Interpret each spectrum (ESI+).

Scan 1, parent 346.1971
229.118 = 100 = C10H17N2O4+, 201.124 = 94 = C9H17N2O3+, 72.083 = 94, 183.113 = 67 = C9H15N2O2+, 84.044 = 26 = C4H6NO+, 247.109 = 25 = C13H15N2O3+ loss of C2H13NO3, 102.055 = 25 = C4H8NO2+, 70.068 = 14, 55.058 = 12, 155.119 = 11 = C8H15N2O+, 118.087 = 10 = C5H12NO2+, 247.128 = 9, 56.051 = 7 = C3H6N+, 138.092 = 6 = C8H12NO+, 211.109 = 6 = C10H15N2O3+, 202.068 = 5, 197.132 = 5, 227.990 = 5
-> C15H28N3O6+; most likely C15H27N3O6 as [M+H]+. No structure assigned. Retention 3.3 min.
Candidates for C15H27N3O6 [M+H]+, with the chance of each: Glu-Val-Val, CC(C)C(NC(=O)C(NC(=O)C(N)CCC(=O)O)C(C)C)C(=O)O (45%); Val-Glu-Val, CC(C)C(N)C(=O)NC(CCC(=O)O)C(=O)NC(C(=O)O)C(C)C (4%); Leu-Asp-Val, CC(C)CC(N)C(=O)NC(CC(=O)O)C(=O)NC(C(=O)O)C(C)C (3%); other (48%)

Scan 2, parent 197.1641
124.075 = 100 = C7H10NO+ loss of C4H11N, 180.134 = 52, 96.078 = 29, 86.096 = 20 = C5H12N+, 112.072 = 15, 77.040 = 13 = C6H5+, 84.082 = 12 = C5H10N+, 81.058 = 11, 67.057 = 10, 51.029 = 8, 197.162 = 7, 156.030 = 6, 149.107 = 6 = C9H13N2+ loss of C2H8O, 55.063 = 5, 69.068 = 5, 65.039 = 5 = C5H5+, 79.056 = 5, 81.069 = 4 = C6H9+
-> Ion formula C11H21N2O+; adduct and structure open. Retention 3.4 min.

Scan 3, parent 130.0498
84.045 = 100 = C4H6NO+ loss of CH2O2, 56.051 = 50, 77.039 = 40, 51.024 = 17 = C4H3+ loss of CH5NO3, 55.936 = 8, 55.054 = 5 = C4H7+ loss of CHNO3
-> Ion formula C5H8NO3+; adduct and structure open. Class: Carboxylic acids and derivatives. May be an in-source fragment. Retention 3.4 min.

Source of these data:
Source given for the study: vinegar
MS platform: Agilent 5977B,  TripleTOF5600
Material: commercial vinegar
Title: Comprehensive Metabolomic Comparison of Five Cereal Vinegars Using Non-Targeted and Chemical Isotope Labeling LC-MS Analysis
